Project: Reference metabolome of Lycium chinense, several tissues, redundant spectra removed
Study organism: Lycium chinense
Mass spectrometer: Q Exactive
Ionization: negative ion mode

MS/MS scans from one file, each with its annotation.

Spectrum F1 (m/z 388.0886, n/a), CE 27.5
59.0138 33 C2H3O2-
61.9883 100
69.0344 9 C4H5O-
71.0137 9 C3H3O2-
88.0404 5 C3H6NO2-
89.0245 7 C3H5O3-
101.0243 7 C4H5O3-
113.0245 5 C5H5O3-
121.0659 5 C8H9O-
301.1473 4
Identity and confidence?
Best ion formula, uncertain: C15H18NO11-.

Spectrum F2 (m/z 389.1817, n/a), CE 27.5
59.0138 100 C2H3O2-
71.0138 47 C3H3O2-
73.0295 9 C3H5O2-
85.0294 16 C4H5O2-
89.0244 32 C3H5O3-
101.0244 33 C4H5O3-
113.0245 18 C5H5O3-
119.0350 14 C4H7O4-
161.0454 10 C6H9O5-
389.1809 95 C18H29O9- precursor
What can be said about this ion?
C18H29O9-; most likely C18H30O9 as [M-H]-. No structure assigned.

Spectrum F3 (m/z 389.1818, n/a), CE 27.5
59.0138 100 C2H3O2-
71.0138 12 C3H3O2-
89.0244 19 C3H5O3-
101.0244 8 C4H5O3-
113.0245 7 C5H5O3-
119.0350 9 C4H7O4-
149.0972 6 C10H13O-
Identity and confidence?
Composition C18H29O9-; not identified further.

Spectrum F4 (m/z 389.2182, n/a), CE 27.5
59.0138 100 C2H3O2-
71.0138 76 C3H3O2-
73.0295 13 C3H5O2-
85.0295 27 C4H5O2-
89.0245 62 C3H5O3-
101.0244 64 C4H5O3-
113.0245 30 C5H5O3-
119.0350 30 C4H7O4-
161.0456 16 C6H9O5-
389.2206 25 C19H33O8- precursor
Best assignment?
C19H33O8-; most likely C19H34O8 as [M-H]-. No structure assigned. Likely class: Prenol lipids.

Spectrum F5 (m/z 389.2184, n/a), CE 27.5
59.0138 73 C2H3O2-
71.0138 100 C3H3O2-
73.0295 28 C3H5O2-
83.0139 14 C4H3O2-
85.0295 44 C4H5O2-
89.0245 38 C3H5O3-
101.0245 80 C4H5O3-
113.0245 43 C5H5O3-
161.0456 46 C6H9O5-
389.2191 56 C19H33O8- precursor
Which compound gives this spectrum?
C19H33O8-; most likely C19H34O8 as [M-H]-. No structure assigned. Likely class: Prenol lipids.

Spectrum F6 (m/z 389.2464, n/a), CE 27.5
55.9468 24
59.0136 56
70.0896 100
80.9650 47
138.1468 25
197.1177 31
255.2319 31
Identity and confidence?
No annotation.

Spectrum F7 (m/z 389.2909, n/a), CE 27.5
59.0138 100 C2H3O2-
70.9395 5
80.9653 9
197.1184 7 C11H17O3-
What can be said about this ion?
Composition C21H41O6-; not identified further.

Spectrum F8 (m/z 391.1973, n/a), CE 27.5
59.0138 33 C2H3O2-
71.0138 17 C3H3O2-
73.0294 5 C3H5O2-
85.0295 7 C4H5O2-
89.0244 8 C3H5O3-
101.0244 10 C4H5O3-
113.0247 6 C5H5O3-
211.1341 10 C12H19O3-
229.1444 29 C12H21O4-
391.1973 100 C18H31O9- precursor
What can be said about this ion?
Composition C18H31O9-; not identified further.

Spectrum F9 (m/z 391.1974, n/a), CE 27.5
59.0138 100 C2H3O2-
71.0138 62 C3H3O2-
73.0295 53 C3H5O2-
89.0245 19 C3H5O3-
101.0244 56 C4H5O3-
113.0245 18 C5H5O3-
169.1235 26 C10H17O2-
331.1764 28 C16H27O7-
349.1869 44 C16H29O8-
391.1971 79 C18H31O9- precursor
Which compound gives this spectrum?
Composition C18H31O9-; not identified further. Likely class: Prenol lipids.

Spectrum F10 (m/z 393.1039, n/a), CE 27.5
59.0138 14 C2H3O2-
71.0138 16 C3H3O2-
75.0087 17 C2H3O3-
85.0295 25 C4H5O2-
99.0089 9 C4H3O3-
111.0088 100 C5H3O3-
113.0246 19 C5H5O3-
143.0351 19 C6H7O4-
249.0615 65 C9H13O8-
393.1043 18 C15H21O12- precursor
What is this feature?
C15H21O12-; most likely C15H22O12 as [M-H]-. No structure assigned.

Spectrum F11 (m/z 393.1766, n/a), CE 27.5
59.0138 96 C2H3O2-
71.0138 67 C3H3O2-
89.0244 100 C3H5O3-
99.0088 17 C4H3O3-
101.0244 39 C4H5O3-
113.0245 18 C5H5O3-
119.0350 19 C4H7O4-
131.0350 18 C5H7O4-
149.0455 45 C5H9O5-
393.1759 15 C17H29O10- precursor
What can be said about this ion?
Composition C17H29O10-; not identified further. Likely class: Fatty Acyls.

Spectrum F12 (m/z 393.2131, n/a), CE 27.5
59.0138 72 C2H3O2-
71.0138 11 C3H3O2-
73.0295 4 C3H5O2-
83.0139 4 C4H3O2-
85.0294 8 C4H5O2-
101.0244 14 C4H5O3-
113.0244 5 C5H5O3-
333.1917 4
375.2023 7 C18H31O8-
393.2128 100 C18H33O9- precursor
What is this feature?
Composition C18H33O9-; not identified further. Likely class: Fatty Acyls.
Structure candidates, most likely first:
- CC(CCCCCCCC(O)CC(=O)O)OC1OC(CO)C(O)C(O)C1O as [M-H]- (in silico), p=9%
- p-Menthane-7,8-diol 8-glucoside, CC(C)(OC1OC(CO)C(O)C(O)C1O)C1CCC(CO)CC1 as [M+CH3COO]-, p=4%
- none of these, p=87%

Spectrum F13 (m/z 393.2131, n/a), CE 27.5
59.0138 30 C2H3O2-
71.0138 19 C3H3O2-
73.0294 6 C3H5O2-
85.0295 8 C4H5O2-
89.0244 7 C3H5O3-
101.0245 13 C4H5O3-
113.0246 6 C5H5O3-
231.1599 21
375.2029 8 C18H31O8-
393.2130 100 C18H33O9- precursor
What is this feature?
C18H33O9-; most likely C18H34O9 as [M-H]-. No structure assigned. Likely class: Fatty Acyls.

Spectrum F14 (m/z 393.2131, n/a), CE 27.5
59.0138 88 C2H3O2-
71.0138 24 C3H3O2-
73.0294 9 C3H5O2-
85.0295 14 C4H5O2-
101.0245 22 C4H5O3-
113.0245 9 C5H5O3-
161.0455 8 C6H9O5-
333.1922 7 C16H29O7-
375.2014 6
393.2129 100 C18H33O9- precursor
Identity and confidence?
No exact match. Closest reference: a known compound, CC(O)C=CC1C(C)C(OC2OC(CO)C(O)C(O)C2O)C(O)CC1(C)C ([M+CH3COO]- 449.2392), shifted by -56.0262 (-C3H4O). (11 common, 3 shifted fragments) Formula C16H30O7, [M+CH3COO]-.

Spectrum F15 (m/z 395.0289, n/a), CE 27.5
61.9883 5
79.9572 5
85.0294 5 C4H5O2-
96.9601 32 HO4S-
108.0218 18 C6H4O2-•
109.0296 35 C6H5O2-
153.0194 100 C7H5O4-
154.0228 5
241.0023 26 C6H9O8S-
395.0285 40 C13H15O12S- precursor
Annotation?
Composition C13H15O12S-; not identified further. Likely class: Organooxygen compounds.

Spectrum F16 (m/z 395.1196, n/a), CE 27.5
59.0138 21 C2H3O2-
69.0346 11 C4H5O-
71.0138 17 C3H3O2-
75.0087 18 C2H3O3-
85.0295 24 C4H5O2-
99.0088 10 C4H3O3-
113.0245 100 C5H5O3-
145.0507 22 C6H9O4-
249.0616 16 C9H13O8-
395.1172 43 C15H23O12- precursor
Which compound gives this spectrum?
Composition C15H23O12-; not identified further.

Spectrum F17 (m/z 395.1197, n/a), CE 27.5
59.0138 16 C2H3O2-
61.9883 11
69.0346 16 C4H5O-
71.0138 19 C3H3O2-
75.0088 17 C2H3O3-
85.0296 20 C4H5O2-
113.0245 100 C5H5O3-
145.0507 22 C6H9O4-
249.0613 35
395.1169 41 C15H23O12- precursor
Identity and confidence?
Composition C15H23O12-; not identified further.

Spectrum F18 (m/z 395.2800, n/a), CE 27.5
81.0711 5 C6H9-
135.1180 3 C10H15-
163.1129 30 C11H15O-
181.1235 2 C11H17O2-
199.1339 41 C11H19O3-
200.1373 3
207.1026 3 C12H15O3-
227.2017 3 C14H27O2-
345.2424 3
395.2802 100 C23H39O5- precursor
Identity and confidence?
Best ion formula, uncertain: C23H39O5-.

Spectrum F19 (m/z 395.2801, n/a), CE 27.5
151.1129 4 C10H15O-
165.1287 5 C11H17O-
179.1438 5 C12H19O-
301.2540 5 C21H33O-
307.1908 5
345.2434 100 C22H33O3-
346.2461 15
363.2540 95 C22H35O4-
364.2574 16
395.2805 28 C23H39O5- precursor
Identity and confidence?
C23H39O5-; most likely C23H40O5 as [M-H]-. No structure assigned.

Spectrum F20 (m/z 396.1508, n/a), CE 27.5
59.0137 4 C2H3O2-
61.9883 100
Which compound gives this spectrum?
Level 4: C15H26NO11-.

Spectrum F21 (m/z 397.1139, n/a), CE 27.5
59.0138 32 C2H3O2-
71.0138 27 C3H3O2-
75.0088 26 C2H3O3-
85.0295 30 C4H5O2-
99.0088 17 C4H3O3-
113.0245 35 C5H5O3-
145.0619 16
147.0452 100 C9H7O2-
249.0615 31 C9H13O8-
397.1139 64 C18H21O10- precursor
Best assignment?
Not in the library, but it fragments like 6-(3-benzoyloxy-2-hydroxypropoxy)-3,4,5-trihydroxyoxane-2-carboxylic acid (O=C(OCC(O)COC1OC(C(=O)O)C(O)C(O)C1O)c1ccccc1) offset by +26.0157 = +C2H2. (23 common, 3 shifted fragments) That gives C18H22O10 ([M-H]-). Reads as C2H2 more (two carbons and a double bond). Treat the relationship as a lead only.

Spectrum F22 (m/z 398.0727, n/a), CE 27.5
64.0192 34 C4H2N-
93.0346 14 C6H5O-
133.0296 53 C8H5O2-
162.0195 17
173.0455 15 C7H9O5-
177.0192 45 C9H5O4-
191.0560 86 C7H11O6-
206.0094 85
224.0200 77 C9H6NO6-
398.0725 100 C16H16NO11- precursor
Which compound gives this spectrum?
Composition C16H16NO11-; not identified further. Likely class: Organooxygen compounds.

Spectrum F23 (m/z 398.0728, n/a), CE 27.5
64.0192 39 C4H2N-
85.0295 13 C4H5O2-
93.0346 8 C6H5O-
107.0139 16
133.0295 10 C8H5O2-
177.0192 7 C9H5O4-
191.0561 93 C7H11O6-
206.0094 100
224.0201 11 C9H6NO6-
398.0726 55 C16H16NO11- precursor
Annotation?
Composition C16H16NO11-; not identified further. Likely class: Organooxygen compounds.

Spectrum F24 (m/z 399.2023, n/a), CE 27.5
59.0138 28 C2H3O2-
71.0138 19 C3H3O2-
73.0295 3 C3H5O2-
83.0140 3 C4H3O2-
85.0296 8 C4H5O2-
89.0245 9 C3H5O3-
101.0245 11 C4H5O3-
113.0244 5 C5H5O3-
237.1493 6
399.2023 100 C20H31O8- precursor
Identity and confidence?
C20H31O8-; most likely C20H32O8 as [M-H]-. No structure assigned.

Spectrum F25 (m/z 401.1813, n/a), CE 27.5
59.0138 8 C2H3O2-
71.0139 5 C3H3O2-
177.1285 7 C12H17O-
195.1390 100 C12H19O2-
196.1425 7
239.1288 80 C13H19O4-
240.1323 7
What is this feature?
C19H29O9-; most likely C19H30O9 as [M-H]-. No structure assigned.

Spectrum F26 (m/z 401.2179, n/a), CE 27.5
59.0138 74 C2H3O2-
71.0138 35 C3H3O2-
89.0244 29 C3H5O3-
101.0244 23 C4H5O3-
113.0245 13 C5H5O3-
119.0350 11 C4H7O4-
121.0295 46 C7H5O2-
221.1546 11 C14H21O2-
313.0712 14
401.2176 100 C20H33O8- precursor
Best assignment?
C20H33O8-; most likely C20H34O8 as [M-H]-. No structure assigned.

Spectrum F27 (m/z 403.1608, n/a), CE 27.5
59.0138 55 C2H3O2-
61.9883 10
71.0138 11 C3H3O2-
197.1183 21 C11H17O3-
227.1287 30 C12H19O4-
241.1080 38 C12H17O5-
269.1397 9 C14H21O5-
287.1499 100 C14H23O6-
288.1528 9
327.0981 9
Annotation?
C18H27O10-; most likely C18H28O10 as [M-H]-. No structure assigned.

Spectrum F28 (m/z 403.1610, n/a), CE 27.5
59.0138 100 C2H3O2-
61.9883 50
71.0138 17 C3H3O2-
89.0245 11 C3H5O3-
101.0245 8 C4H5O3-
113.0245 8 C5H5O3-
181.0868 11 C10H13O3-
197.1182 40 C11H17O3-
241.1081 85 C12H17O5-
287.1500 7 C14H23O6-
Best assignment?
Composition C18H27O10-; not identified further.

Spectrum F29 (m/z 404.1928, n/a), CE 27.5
59.0139 8 C2H3O2-
61.9883 100
101.0244 4 C4H5O3-
Best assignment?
Precursor ion composition C18H30NO9-; no structure assigned.

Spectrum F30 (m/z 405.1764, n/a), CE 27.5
59.0138 100 C2H3O2-
61.9883 12
71.0138 13 C3H3O2-
89.0244 15 C3H5O3-
101.0246 10 C4H5O3-
103.0401 8 C4H7O3-
128.0355 10
143.0461 7
163.0614 8 C6H11O5-
345.1545 11
Identity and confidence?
Composition C18H29O10-; not identified further.

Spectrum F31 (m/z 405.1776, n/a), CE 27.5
59.0138 100 C2H3O2-
61.9883 7
71.0138 20 C3H3O2-
89.0244 29 C3H5O3-
101.0245 12 C4H5O3-
113.0245 8 C5H5O3-
119.0349 9 C4H7O4-
179.0567 5 C6H11O6-
225.1130 8 C12H17O4-
243.1236 26 C12H19O5-
Best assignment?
C18H29O10-; most likely C18H30O10 as [M-H]-. No structure assigned.

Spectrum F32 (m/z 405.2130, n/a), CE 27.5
59.0138 100 C2H3O2-
61.9884 8
71.0138 49 C3H3O2-
85.0294 10 C4H5O2-
89.0245 64 C3H5O3-
101.0244 25 C4H5O3-
113.0246 19 C5H5O3-
119.0351 25 C4H7O4-
143.0459 16
177.0339 34
Annotation?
C19H33O9-; most likely C19H34O9 as [M-H]-. No structure assigned.

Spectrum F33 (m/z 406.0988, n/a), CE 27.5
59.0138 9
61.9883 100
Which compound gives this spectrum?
Unknown.

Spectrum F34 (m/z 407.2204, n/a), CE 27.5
78.9590 100 O3P-
96.9697 9 H2O4P-
152.9959 87 C3H6O5P-
171.0064 63 C3H8O6P-
Best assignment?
[M-H]- of LPA 16:1, C19H37O7P.

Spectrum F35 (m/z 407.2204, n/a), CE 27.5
78.9590 100 O3P-
96.9696 7 H2O4P-
152.9959 82 C3H6O5P-
171.0064 50 C3H8O6P-
407.2203 6 C19H36O7P- precursor
Best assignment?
[M-H]- of LPA 16:1, C19H37O7P.

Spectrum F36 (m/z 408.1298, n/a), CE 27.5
59.0138 21 C2H3O2-
71.0138 26 C3H3O2-
72.9930 22 C2HO3-
85.0295 16 C4H5O2-
101.0244 15 C4H5O3-
116.0506 100 C8H6N-
128.0507 18 C9H6N-
158.0611 87 C10H8NO-
161.0455 16 C6H9O5-
408.1288 25 C19H22NO9- precursor
Annotation?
C19H22NO9-; most likely C19H23NO9 as [M-H]-. No structure assigned.

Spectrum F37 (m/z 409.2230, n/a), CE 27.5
61.9883 10
73.0295 10 C3H5O2-
99.0088 37 C4H3O3-
117.0194 13 C4H5O4-
171.1023 5 C9H15O3-
269.0703 5
291.1969 7 C18H27O3-
309.2071 100 C18H29O4-
310.2108 11
311.2222 8
What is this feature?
Composition C22H33O7-; not identified further.

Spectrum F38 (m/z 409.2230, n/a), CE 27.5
73.0295 12 C3H5O2-
99.0088 32 C4H3O3-
117.0194 15 C4H5O4-
291.1967 13 C18H27O3-
309.2070 100 C18H29O4-
310.2105 15
Best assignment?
Composition C22H33O7-; not identified further.
